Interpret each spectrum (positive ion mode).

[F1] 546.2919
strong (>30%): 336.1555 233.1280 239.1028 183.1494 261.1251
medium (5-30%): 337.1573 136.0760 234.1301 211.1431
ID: Likely formula C27H39N5O7 ([M+H]+, ion C27H40N5O7+). Confidence 1.00. RT = 173 s.
Peak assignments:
336.1555 = C16H22N3O5+
261.1251 = C17H15N3+•
239.1028 = C11H15N2O4+
233.1280 = C13H17N2O2+
183.1494 = C10H19N2O+
136.0760 = C8H10NO+
Possible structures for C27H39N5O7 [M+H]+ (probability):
CCC(C)C(NC(=O)C1CCCN1)C(=O)N1CCCC1C(=O)NC(Cc1ccc(O)cc1)C(=O)NCC(=O)O (in silico) 0.14
CC(C)CC(NC(=O)C1CCCN1)C(=O)N1CCCC1C(=O)NC(Cc1ccc(O)cc1)C(=O)NCC(=O)O (in silico) 0.03
none of these 0.83

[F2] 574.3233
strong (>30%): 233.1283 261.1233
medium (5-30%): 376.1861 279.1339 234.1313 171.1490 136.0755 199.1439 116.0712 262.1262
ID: Likely formula C29H43N5O7 ([M+H]+, ion C29H44N5O7+). Confidence 1.00. RT = 184 s.
Peak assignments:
376.1861 = C19H26N3O5+
279.1339 = C14H19N2O4+
261.1233 = C14H17N2O3+
233.1283 = C13H17N2O2+
199.1439 = C10H19N2O2+
171.1490 = C9H19N2O+
136.0755 = C8H10NO+
116.0712 = C5H10NO2+
Possible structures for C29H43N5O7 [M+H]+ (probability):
CC(C)C(N)C(=O)NC(C(=O)N1CCCC1C(=O)NC(Cc1ccc(O)cc1)C(=O)N1CCCC1C(=O)O)C(C)C (in silico) 0.22
none of these 0.78

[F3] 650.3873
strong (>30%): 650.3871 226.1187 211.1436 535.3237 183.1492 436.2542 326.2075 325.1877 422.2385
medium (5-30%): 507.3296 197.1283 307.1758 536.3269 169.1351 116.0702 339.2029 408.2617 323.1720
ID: Likely formula C31H51N7O8 ([M+H]+, ion C31H52N7O8+). Confidence 0.99. RT = 185 s.
Peak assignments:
650.3871 = C31H52N7O8+ (precursor)
535.3237 = C26H43N6O6+
436.2542 = C21H34N5O5+
422.2385 = C20H32N5O5+
408.2617 = C20H34N5O4+
325.1877 = C15H25N4O4+
323.1720 = C15H23N4O4+
211.1436 = C11H19N2O2+
197.1283 = C10H17N2O2+
183.1492 = C10H19N2O+
116.0702 = C5H10NO2+
Possible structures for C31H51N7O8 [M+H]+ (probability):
CCC(C)C(NC(=O)C1CCCN1C(=O)C(CCC(N)=O)NC(=O)C1CCCN1C(=O)C(N)C(C)C)C(=O)N1CCCC1C(=O)O (in silico) 0.07
CC(C)CC(NC(=O)C1CCCN1C(=O)C(CCC(N)=O)NC(=O)C1CCCN1C(=O)C(N)C(C)C)C(=O)N1CCCC1C(=O)O (in silico) 0.04
none of these 0.89

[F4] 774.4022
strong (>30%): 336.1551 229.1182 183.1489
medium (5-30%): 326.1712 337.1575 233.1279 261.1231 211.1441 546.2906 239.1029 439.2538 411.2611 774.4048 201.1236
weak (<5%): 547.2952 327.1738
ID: Likely formula C37H55N7O11 ([M+H]+, ion C37H56N7O11+). Confidence 0.98. RT = 195 s.
Peak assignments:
774.4048 = C37H56N7O11+ (precursor)
261.1231 = C14H17N2O3+
233.1279 = C13H17N2O2+
229.1182 = C10H17N2O4+
211.1441 = C11H19N2O2+
201.1236 = C9H17N2O3+
183.1489 = C10H19N2O+

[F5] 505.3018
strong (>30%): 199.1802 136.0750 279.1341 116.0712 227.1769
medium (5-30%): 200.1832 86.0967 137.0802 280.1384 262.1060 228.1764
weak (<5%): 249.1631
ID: Likely formula C26H40N4O6 ([M+H]+, ion C26H41N4O6+). Confidence 0.99. RT = 202 s.
Peak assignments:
279.1341 = C14H19N2O4+
249.1631 = C19H21+
199.1802 = C11H23N2O+
136.0750 = C8H10NO+
116.0712 = C5H10NO2+
86.0967 = C5H12N+

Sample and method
Organism or sample type: Homo sapiens
Acquired on: maXis
Study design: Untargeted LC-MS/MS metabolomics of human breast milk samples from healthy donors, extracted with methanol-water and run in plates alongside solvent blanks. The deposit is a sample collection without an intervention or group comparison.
Sample: method: positive ESI, C18 RP-UPLC, maXis Impact, 5 uL injection; clinical group: healthy; material: breast milk; extract: methanol-water (4:1)
Keywords: breast milk, GNPS, SEED CMI
